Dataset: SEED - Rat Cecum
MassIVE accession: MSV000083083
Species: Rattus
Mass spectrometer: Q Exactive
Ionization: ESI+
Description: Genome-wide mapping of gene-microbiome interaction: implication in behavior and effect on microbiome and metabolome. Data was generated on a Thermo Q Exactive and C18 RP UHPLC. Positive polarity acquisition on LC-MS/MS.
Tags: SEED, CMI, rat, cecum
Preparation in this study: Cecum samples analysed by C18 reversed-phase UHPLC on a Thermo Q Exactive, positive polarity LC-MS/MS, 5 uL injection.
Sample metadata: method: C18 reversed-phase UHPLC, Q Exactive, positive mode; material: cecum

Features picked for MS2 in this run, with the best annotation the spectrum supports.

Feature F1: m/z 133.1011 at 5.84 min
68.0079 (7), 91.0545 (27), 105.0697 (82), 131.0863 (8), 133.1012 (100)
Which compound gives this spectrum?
Composition C10H13+; not identified further. Confidence 1.00.
Peaks: 133.1012 C10H13+ precursor; 105.0697 C8H9+; 91.0545 C7H7+

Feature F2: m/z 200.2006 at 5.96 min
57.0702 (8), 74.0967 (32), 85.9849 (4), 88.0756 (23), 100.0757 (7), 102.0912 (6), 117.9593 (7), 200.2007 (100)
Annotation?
C12H26NO+; most likely C12H25NO as [M+H]+. No structure assigned. Likely class: Fatty Acyls. Confidence 0.97.
Possible structures for C12H25NO [M+H]+ (probability): N,N-diethyloctanamide, CCCCCCCC(=O)N(CC)CC 0.09; Dodecanamide, CCCCCCCCCCCC(N)=O 0.07; not listed 0.84
Peaks: 200.2007 C12H26NO+ precursor; 102.0912 C5H12NO+; 100.0757 C5H10NO+; 88.0756 C4H10NO+; 74.0967 C4H12N+; 57.0702 C4H9+

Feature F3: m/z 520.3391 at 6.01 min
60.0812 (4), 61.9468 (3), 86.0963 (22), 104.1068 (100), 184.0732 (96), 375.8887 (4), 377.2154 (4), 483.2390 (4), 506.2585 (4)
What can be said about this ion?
lysophosphatidylcholine; LPC 18:2; C26H50NO7P; [M+H]+. Double-bond position and branching are not determined.
Peaks: 184.0732 C5H15NO4P+; 104.1068 C5H14NO+; 86.0963 C5H12N+; 60.0812 C3H10N+

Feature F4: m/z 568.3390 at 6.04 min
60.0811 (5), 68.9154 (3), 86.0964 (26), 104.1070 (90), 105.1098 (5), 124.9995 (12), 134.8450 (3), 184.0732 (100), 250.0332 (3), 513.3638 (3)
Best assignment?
Lipid: LPC 22:6 (C30H50NO7P, [M+H]+). Double-bond position and branching are not determined.
Peaks: 184.0732 C5H15NO4P+; 124.9995 C2H6O4P+; 104.1070 C5H14NO+; 86.0964 C5H12N+; 60.0811 C3H10N+

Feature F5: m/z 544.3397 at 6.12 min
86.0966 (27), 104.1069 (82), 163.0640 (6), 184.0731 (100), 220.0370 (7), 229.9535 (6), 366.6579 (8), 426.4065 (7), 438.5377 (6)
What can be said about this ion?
LPC 20:4, C28H50NO7P, [M+H]+; lysophosphatidylcholine by its class-specific fragments.
Peaks: 220.0370 C7H11NO5P+; 184.0731 C5H15NO4P+; 104.1069 C5H14NO+; 86.0966 C5H12N+

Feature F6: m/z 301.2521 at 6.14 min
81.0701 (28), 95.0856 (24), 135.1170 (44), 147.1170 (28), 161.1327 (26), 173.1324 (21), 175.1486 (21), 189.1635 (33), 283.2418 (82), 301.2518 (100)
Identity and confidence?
Composition C21H33O+; not identified further. Likely class: Steroids and steroid derivatives. Confidence 1.00.
Peaks: 301.2518 C21H33O+ precursor; 283.2418 C21H31+; 189.1635 C14H21+; 175.1486 C13H19+; 173.1324 C13H17+; 161.1327 C12H17+; 147.1170 C11H15+; 135.1170 C10H15+; 95.0856 C7H11+; 81.0701 C6H9+

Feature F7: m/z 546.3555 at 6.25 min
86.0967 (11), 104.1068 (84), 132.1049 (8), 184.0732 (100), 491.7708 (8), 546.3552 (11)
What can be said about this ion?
LPC 20:3, C28H52NO7P, [M+H]+; lysophosphatidylcholine by its class-specific fragments.
Peaks: 546.3552 C28H53NO7P+ precursor; 184.0732 C5H15NO4P+; 104.1068 C5H14NO+; 86.0967 C5H12N+

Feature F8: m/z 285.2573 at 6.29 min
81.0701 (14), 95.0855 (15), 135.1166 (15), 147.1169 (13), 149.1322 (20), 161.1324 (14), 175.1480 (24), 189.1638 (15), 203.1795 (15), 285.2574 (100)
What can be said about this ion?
Composition C21H33+; not identified further. Likely class: Steroids and steroid derivatives. Confidence 1.00.
Possible structures (probability): pregnanediol, CC(O)C1CCC2C3CCC4CC(O)CCC4(C)C3CCC12C as [M+H-2H2O]+ 0.46; 5alpha-pregnene-3beta-ol, C=CC1CCC2C3CCC4CC(O)CCC4(C)C3CCC12C as [M+H-H2O]+ 0.04; not listed 0.50
Peaks: 285.2574 C21H33+ precursor; 203.1795 C15H23+; 189.1638 C14H21+; 175.1480 C13H19+; 161.1324 C12H17+; 149.1322 C11H17+; 147.1169 C11H15+; 135.1166 C10H15+; 95.0855 C7H11+; 81.0701 C6H9+
